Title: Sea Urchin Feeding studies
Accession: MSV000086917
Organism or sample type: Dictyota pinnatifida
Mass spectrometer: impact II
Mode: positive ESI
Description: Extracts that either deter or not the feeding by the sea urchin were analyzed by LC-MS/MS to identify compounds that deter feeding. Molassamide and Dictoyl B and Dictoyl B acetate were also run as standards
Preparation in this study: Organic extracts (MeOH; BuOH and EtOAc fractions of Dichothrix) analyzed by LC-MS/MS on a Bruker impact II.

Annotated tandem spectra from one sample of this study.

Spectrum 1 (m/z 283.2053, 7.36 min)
(283.2056, 100)[C20H27O+ precursor] (281.1901, 10) (265.1945, 7)[C20H25+ loss of H2O] (227.1437, 5) (223.1481, 3)[C17H19+ loss of C3H8O] (213.1277, 2)[C15H17O+ loss of C5H10] (211.1472, 3) (209.1320, 6)[C16H17+ loss of C4H10O] (207.1161, 2) (199.1115, 4)[C14H15O+ loss of C6H12] (197.1326, 13) (195.1165, 8)[C15H15+ loss of C5H12O] (185.1318, 4) (183.1162, 11) (179.0855, 4) (171.1170, 3) (169.1010, 11) (167.0849, 6)[C13H11+] (159.1167, 4) (157.1009, 15) (155.0857, 7)[C12H11+] (145.1009, 6) (143.0851, 10) (131.0851, 3) (127.1116, 6) (119.0855, 3)[C9H11+] (109.1008, 4)[C8H13+] (105.0700, 4)[C8H9+]
-> The ion is C20H27O+.

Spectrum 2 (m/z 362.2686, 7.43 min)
(362.2688, 100)[C22H36NO3+ precursor] (360.2524, 18) (301.2151, 26)[C20H29O2+ loss of C2H7NO] (283.2052, 29)[C20H27O+ loss of C2H9NO2] (241.1936, 7)[C18H25+] (215.1414, 8)[C15H19O+] (201.1268, 9)[C14H17O+] (197.1324, 10) (185.1323, 24) (173.1334, 12) (171.1162, 9) (169.1011, 12) (161.0961, 9)[C11H13O+] (159.1169, 21) (157.1012, 30) (147.1154, 9) (145.1005, 23) (143.0849, 18) (133.1007, 28) (127.1113, 20) (121.1012, 11) (119.0854, 17)[C9H11+] (109.1011, 64)[C8H13+] (105.0696, 23)[C8H9+] (95.0853, 14)[C7H11+] (81.0692, 15)[C6H9+] (67.0540, 4)[C5H7+]
-> The ion is C22H36NO3+.

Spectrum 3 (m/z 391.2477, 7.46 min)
(372.2520, 75) (333.2051, 23)[C20H29O4+ loss of C3H6O] (331.2258, 78)[C21H31O3+ loss of C2H4O2] (313.2142, 32)[C21H29O2+ loss of C2H6O3] (299.2006, 32)[C20H27O2+ loss of C3H8O3] (283.2049, 21)[C20H27O+] (245.1416, 15) (220.1310, 16) (213.1274, 16)[C15H17O+] (206.1167, 36) (197.1324, 17) (193.1091, 24) (187.1103, 27)[C13H15O+] (183.1161, 32) (173.0954, 33)[C12H13O+] (171.1166, 22) (163.1116, 26)[C11H15O+] (159.1168, 28) (157.1006, 37) (143.0845, 30) (133.1008, 31) (127.1111, 60) (121.1004, 22) (109.1005, 100)[C8H13+] (107.0853, 31)[C8H11+] (93.0689, 27)[C7H9+] (81.0692, 23)[C6H9+]
-> The ion is C23H35O5+.

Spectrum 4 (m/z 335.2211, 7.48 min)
(335.2213, 54)[C20H31O4+ precursor] (333.2416, 33) (317.2101, 89)[C20H29O3+ loss of H2O] (301.2153, 34) (299.2002, 100)[C20H27O2+ loss of 2 H2O] (281.1895, 34)[C20H25O+ loss of 3 H2O] (241.1585, 46)[C17H21O+ loss of C3H10O3] (213.1272, 55) (187.1114, 35)[C13H15O+] (185.1323, 29) (183.1170, 30) (175.1114, 30)[C12H15O+] (173.0958, 68)[C12H13O+] (171.1168, 48) (161.0958, 36)[C11H13O+] (159.1165, 37) (157.1009, 63) (145.1009, 55) (143.0851, 47) (135.0803, 34)[C9H11O+] (133.1008, 49) (131.0849, 52) (127.1113, 77) (119.0852, 51)[C9H11+] (109.1009, 54)[C8H13+] (107.0848, 42)[C8H11+] (105.0694, 53)[C8H9+] (93.0696, 35)[C7H9+]
-> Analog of Verrucarol (CC1=CC2OC3CC(O)C(C)(C2(CO)CC1)C31CO1); mass difference +68.0626, +C5H8. Formula C20H30O4, [M+H]+. Treat the relationship as a lead only.

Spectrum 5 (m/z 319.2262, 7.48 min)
(319.2266, 100)[C20H31O3+ precursor] (317.2109, 60) (301.2154, 93)[C20H29O2+ loss of H2O] (299.2009, 30) (283.2052, 39)[C20H27O+ loss of 2 H2O] (241.1945, 18)[C18H25+ loss of C2H6O3] (215.1430, 29)[C15H19O+] (197.1322, 18) (185.1325, 21) (175.1112, 25)[C12H15O+] (173.1319, 37) (171.1163, 22) (161.0960, 25)[C11H13O+] (159.1166, 20) (157.1007, 40) (145.1007, 35) (143.0850, 30) (133.1011, 29) (131.0847, 35) (127.1112, 64) (121.1007, 20) (119.0850, 31)[C9H11+] (109.1008, 36)[C8H13+] (107.0849, 28)[C8H11+] (105.0695, 30)[C8H9+] (95.0852, 19)[C7H11+] (93.0692, 20)[C7H9+] (81.0694, 20)[C6H9+]
-> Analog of 8-hydroxy-11-(hydroxymethyl)-1,5,11-trimethyltricyclo[6.2.1.02,6]undec-2-en-9-one (CC1CC=C2C1CC1(O)C(=O)CC2(C)C1(C)CO); mass difference +68.0626, +C5H8. Likely C20H30O3, observed as [M+H]+. Treat the relationship as a lead only.

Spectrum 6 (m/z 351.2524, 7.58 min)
(351.2537, 52)[C21H35O4+ precursor] (333.2426, 63)[C21H33O3+ loss of H2O] (319.2271, 97)[C20H31O3+ loss of CH4O] (317.2121, 38) (301.2167, 99)[C20H29O2+ loss of CH6O2] (283.2060, 95)[C20H27O+ loss of CH8O3] (215.1434, 68) (185.1328, 43) (175.1121, 43)[C12H15O+] (173.1327, 47) (171.1165, 38) (159.1167, 44) (157.1012, 70) (151.1117, 40)[C10H15O+] (145.1009, 56) (143.0852, 54) (137.0960, 78)[C9H13O+] (135.0804, 37)[C9H11O+] (133.1012, 49) (131.0853, 50) (127.1116, 100) (123.0802, 47)[C8H11O+] (119.0854, 53)[C9H11+] (109.1012, 78)[C8H13+] (107.0853, 55)[C8H11+] (95.0851, 38)[C7H11+] (93.0699, 40)[C7H9+] (81.0696, 54)[C6H9+]
-> The ion is C21H35O4+.

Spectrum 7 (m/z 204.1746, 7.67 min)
(204.1747, 100)[C14H22N+ precursor] (134.0968, 15)[C9H12N+ loss of C5H10] (122.0962, 29)[C8H12N+ loss of C6H10] (120.0806, 96)[C8H10N+ loss of C6H12] (93.0569, 4)
-> The ion is C14H22N+.

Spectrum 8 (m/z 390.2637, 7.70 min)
(390.2634, 100)[C23H36NO4+ precursor] (372.2538, 14)[C23H34NO3+ loss of H2O] (331.2271, 4)[C21H31O3+ loss of C2H5NO] (318.2432, 2)[C20H32NO2+ loss of C3H4O2] (313.2151, 2)[C21H29O2+ loss of C2H7NO2] (299.2006, 2)[C20H27O2+ loss of C3H9NO2] (274.1798, 1)[C17H24NO2+] (264.1609, 1) (262.1429, 1)[C15H20NO3+] (245.1420, 2) (231.1292, 1) (220.1331, 2)[C13H18NO2+] (218.1175, 2)[C13H16NO2+] (206.1177, 8)[C12H16NO2+] (199.1122, 1)[C14H15O+] (192.1016, 5)[C11H14NO2+] (187.1118, 1)[C13H15O+] (173.0959, 1)[C12H13O+] (163.1115, 1)[C11H15O+] (159.1161, 1) (157.1011, 1) (147.0805, 1)[C10H11O+] (145.1008, 2) (134.0961, 2)[C9H12N+] (127.1112, 3) (109.1007, 4)[C8H13+] (107.0853, 1)[C8H11+] (81.0695, 1)[C6H9+]
-> The ion is C23H36NO4+.

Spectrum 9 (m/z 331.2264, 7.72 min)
(331.2252, 63)[C21H31O3+ precursor] (315.2318, 85) (301.2157, 100)[C20H29O2+ loss of CH2O] (283.2054, 44)[C20H27O+ loss of CH4O2] (229.1588, 18)[C16H21O+] (227.1426, 17)[C16H19O+] (215.1436, 19)[C15H19O+] (201.1265, 20)[C14H17O+] (197.1319, 28) (189.1276, 25)[C13H17O+] (187.1119, 28)[C13H15O+] (175.1112, 48)[C12H15O+] (173.0961, 31)[C12H13O+] (171.1170, 20) (163.1117, 45)[C11H15O+] (161.0959, 35)[C11H13O+] (157.1007, 35) (151.1120, 74)[C10H15O+] (145.1012, 36) (143.0853, 36) (137.0959, 37)[C9H13O+] (133.1007, 47) (127.1115, 84) (121.1004, 23) (119.0854, 51)[C9H11+] (109.1008, 63)[C8H13+] (105.0698, 51)[C8H9+] (91.0541, 29)[C7H7+]
-> The ion is C21H31O3+.

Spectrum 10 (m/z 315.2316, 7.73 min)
(315.2317, 100)[C21H31O2+ precursor] (299.2005, 25)[C20H27O2+ loss of CH4] (297.2218, 11)[C21H29O+ loss of H2O] (283.2063, 9)[C20H27O+ loss of CH4O] (257.1905, 8)[C18H25O+ loss of C3H6O] (229.1586, 17)[C16H21O+ loss of C5H10O] (213.1271, 9)[C15H17O+] (201.1271, 12)[C14H17O+] (197.1319, 10) (189.1277, 8)[C13H17O+] (187.1116, 11)[C13H15O+] (183.1164, 9) (175.1116, 25)[C12H15O+] (173.0961, 17)[C12H13O+] (171.1170, 8) (169.1008, 10) (159.0804, 10)[C11H11O+] (157.1010, 18) (147.0806, 10)[C10H11O+] (145.1015, 17) (143.0854, 28) (135.0801, 9)[C9H11O+] (131.0850, 8) (127.1118, 14) (119.0849, 8)[C9H11+] (109.1007, 12)[C8H13+] (105.0697, 9)[C8H9+] (81.0696, 8)[C6H9+]
-> The ion is C21H31O2+. Co-elutes with 9, which gives this ion as a fragment: possibly formed in the source.

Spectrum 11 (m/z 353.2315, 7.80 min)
(337.1932, 25) (319.2278, 27) (318.2434, 91) (317.2112, 54)[C20H29O3+ loss of 2 H2O] (316.2271, 39) (301.2170, 68) (299.2016, 52) (283.2057, 36) (275.2009, 30)[C18H27O2+ loss of C2H6O3] (183.1171, 23) (175.1122, 26)[C12H15O+] (173.1326, 34) (171.1171, 25) (161.0962, 23)[C11H13O+] (159.1163, 27) (157.1011, 50) (149.0961, 28)[C10H13O+] (145.1013, 39) (143.0849, 34) (133.1012, 29) (131.0855, 40) (127.1117, 100) (119.0853, 30)[C9H11+] (109.1011, 81)[C8H13+] (107.0853, 42)[C8H11+] (105.0696, 28)[C8H9+] (93.0699, 24)[C7H9+] (81.0697, 27)[C6H9+]
-> The ion is C20H33O5+.

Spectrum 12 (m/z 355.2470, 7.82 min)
(337.1930, 34) (319.2283, 40) (318.2433, 96) (301.2169, 100)[C20H29O2+ loss of 3 H2O] (299.2024, 23) (283.2060, 45)[C20H27O+ loss of H8O4] (215.1434, 20) (185.1322, 22) (183.1170, 28) (175.1124, 28) (173.1323, 42) (171.1166, 32) (159.1166, 31) (157.1011, 53) (149.0962, 23)[C10H13O+] (145.1013, 32) (143.0855, 32) (134.0964, 30) (131.0857, 44) (127.1118, 99) (121.1005, 19) (119.0851, 29)[C9H11+] (109.1010, 67)[C8H13+] (107.0853, 32)[C8H11+] (105.0695, 29)[C8H9+] (95.0849, 19)[C7H11+] (93.0699, 21)[C7H9+] (81.0692, 26)[C6H9+]
-> Ion C20H35O5+, likely [M+H]+ of C20H34O5; structure open.
Possible structures for C20H34O5 [M+H]+ (probability): 0.37 dinoprost, CCCCCC(O)C=CC1C(O)CC(O)C1CC=CCCCC(=O)O; 0.63 other

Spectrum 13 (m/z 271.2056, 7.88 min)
(271.2055, 38)[C19H27O+ precursor] (269.2264, 7) (197.1327, 18) (185.1332, 14) (171.1165, 13) (169.1010, 6) (157.1017, 20) (145.1015, 22) (135.1171, 4)[C10H15+] (131.0850, 5) (127.1116, 100) (119.0857, 7)[C9H11+] (109.1017, 10)[C8H13+] (105.0691, 6)[C8H9+] (91.0538, 4) (71.0483, 7)[C4H7O+]
-> The ion is C19H27O+.

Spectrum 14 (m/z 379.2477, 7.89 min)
(379.2478, 26)[C22H35O5+ precursor] (361.2374, 40)[C22H33O4+ loss of H2O] (319.2266, 100)[C20H31O3+ loss of C2H4O2] (301.2165, 93)[C20H29O2+ loss of C2H6O3] (299.2009, 50)[C20H27O2+ loss of C2H8O3] (283.2059, 91)[C20H27O+ loss of C2H8O4] (243.1741, 31)[C17H23O+] (227.1430, 28) (217.1587, 33)[C15H21O+] (215.1433, 32)[C15H19O+] (203.1430, 24)[C14H19O+] (201.1275, 30)[C14H17O+] (187.1119, 24)[C13H15O+] (185.1325, 32) (175.1117, 28)[C12H15O+] (171.1173, 23) (159.1167, 41) (157.1013, 31) (145.1012, 24) (143.0856, 19) (137.0961, 48)[C9H13O+] (133.1012, 22) (127.1117, 30) (123.0804, 24)[C8H11O+] (119.0854, 29)[C9H11+] (109.1009, 44)[C8H13+] (105.0696, 26)[C8H9+] (81.0695, 25)[C6H9+]
-> Ion C22H35O5+, likely [M+H]+ of C22H34O5; structure open.

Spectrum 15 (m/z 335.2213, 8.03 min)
(335.2213, 100)[C20H31O4+ precursor] (333.2418, 55) (317.2111, 88)[C20H29O3+ loss of H2O] (301.2157, 42) (299.2008, 61)[C20H27O2+ loss of 2 H2O] (283.2065, 28) (213.1270, 28) (185.1323, 26) (175.1119, 30)[C12H15O+] (173.0957, 42)[C12H13O+] (171.1169, 33) (161.0961, 31)[C11H13O+] (159.1163, 30) (157.1010, 45) (149.0961, 25)[C10H13O+] (147.0798, 26)[C10H11O+] (145.1008, 51) (143.0851, 36) (135.0801, 31)[C9H11O+] (133.1013, 35) (131.0853, 38) (127.1115, 73) (119.0852, 41)[C9H11+] (109.1009, 62)[C8H13+] (107.0851, 41)[C8H11+] (105.0696, 44)[C8H9+] (95.0850, 24)[C7H11+] (81.0694, 24)[C6H9+]
-> The ion is C20H31O4+.

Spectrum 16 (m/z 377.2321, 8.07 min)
(377.2328, 14)[C22H33O5+ precursor] (359.2220, 12)[C22H31O4+ loss of H2O] (317.2119, 22) (299.2009, 100)[C20H27O2+ loss of C2H6O3] (281.1904, 13)[C20H25O+ loss of C2H8O4] (275.2006, 17)[C18H27O2+] (227.1443, 8) (213.1272, 10)[C15H17O+] (201.1272, 11)[C14H17O+] (185.1327, 8) (175.1119, 9)[C12H15O+] (173.0963, 23)[C12H13O+] (171.1172, 11) (161.0963, 18)[C11H13O+] (159.0805, 27)[C11H11O+] (157.1015, 17) (145.1012, 13) (143.0857, 12) (139.1119, 11)[C9H15O+] (135.0810, 9)[C9H11O+] (131.0855, 9) (127.1115, 21) (123.0801, 8)[C8H11O+] (121.1013, 17) (119.0855, 10)[C9H11+] (109.1008, 21)[C8H13+] (93.0697, 9)[C7H9+] (81.0695, 12)[C6H9+]
-> The ion is C22H33O5+.

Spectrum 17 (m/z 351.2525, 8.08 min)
(351.2531, 50)[C21H35O4+ precursor] (333.2427, 72)[C21H33O3+ loss of H2O] (319.2263, 28)[C20H31O3+ loss of CH4O] (317.2123, 34) (301.2168, 59)[C20H29O2+ loss of CH6O2] (299.2017, 39) (283.2071, 41) (259.2065, 23) (241.1953, 26)[C18H25+] (215.1439, 22) (185.1323, 24) (175.1124, 28) (173.1326, 43) (171.1168, 26) (163.1119, 28)[C11H15O+] (159.1170, 32) (157.1014, 45) (149.0967, 21)[C10H13O+] (145.1009, 39) (143.0852, 40) (133.1016, 27) (131.0855, 38) (127.1116, 100) (123.0801, 23)[C8H11O+] (119.0853, 28)[C9H11+] (109.1011, 52)[C8H13+] (107.0854, 34)[C8H11+] (93.0699, 25)[C7H9+]
-> The ion is C21H35O4+.

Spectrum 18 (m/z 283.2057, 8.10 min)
(283.2061, 100)[C20H27O+ precursor] (281.1905, 7) (265.1956, 7)[C20H25+ loss of H2O] (241.1952, 3)[C18H25+ loss of C2H2O] (227.1436, 5)[C16H19O+ loss of C4H8] (225.1645, 3) (223.1491, 3) (209.1333, 7) (199.1116, 4)[C14H15O+ loss of C6H12] (197.1332, 15) (195.1170, 6)[C15H15+ loss of C5H12O] (185.1329, 4) (183.1172, 11) (179.0864, 3) (171.1168, 4) (169.1015, 13) (167.0859, 6)[C13H11+] (159.1171, 3) (157.1013, 19) (155.0856, 8)[C12H11+] (145.1014, 6) (143.0854, 11) (129.0699, 3)[C10H9+] (127.1117, 7) (119.0850, 3)[C9H11+] (109.1012, 4)[C8H13+] (105.0700, 4)[C8H9+] (81.0693, 3)[C6H9+]
-> The ion is C20H27O+. May be an in-source fragment of 15.

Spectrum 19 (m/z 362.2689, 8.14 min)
(362.2694, 62)[C22H36NO3+ precursor] (344.2592, 15)[C22H34NO2+ loss of H2O] (285.2224, 13) (283.2062, 8)[C20H27O+ loss of C2H9NO2] (267.2116, 15) (255.2109, 11)[C19H27+] (211.1487, 13) (199.1487, 15) (197.1324, 8) (187.1488, 8) (185.1330, 28) (183.1172, 11) (174.1365, 13) (173.1327, 100) (171.1174, 27) (169.1015, 9) (159.1171, 22) (157.1013, 42) (145.1014, 33) (143.0856, 13) (133.1015, 8) (131.0856, 15) (127.1121, 9) (119.0856, 12)[C9H11+] (109.1012, 49)[C8H13+] (107.0855, 11)[C8H11+] (105.0700, 12)[C8H9+] (81.0695, 8)[C6H9+]
-> The ion is C22H36NO3+.

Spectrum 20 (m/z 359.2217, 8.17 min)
(359.2197, 23)[C22H31O4+ precursor] (344.2582, 13) (301.2167, 14)[C20H29O2+ loss of C2H2O2] (299.2003, 52)[C20H27O2+ loss of C2H4O2] (285.2217, 14)[C20H29O+ loss of C2H2O3] (283.2050, 11)[C20H27O+ loss of C2H4O3] (267.2101, 16)[C20H27+ loss of C2H4O4] (211.1480, 11) (199.1477, 15) (197.1325, 12) (185.1326, 35) (183.1171, 14) (173.1324, 100) (171.1168, 29) (169.1015, 13) (161.0957, 14)[C11H13O+] (159.1170, 24) (157.1008, 54) (145.1011, 39) (143.0850, 17) (131.0853, 19) (127.1115, 21) (121.1010, 13) (119.0853, 17)[C9H11+] (109.1010, 62)[C8H13+] (105.0695, 18)[C8H9+] (93.0693, 11)[C7H9+] (81.0698, 11)[C6H9+]
-> The ion is C22H31O4+.
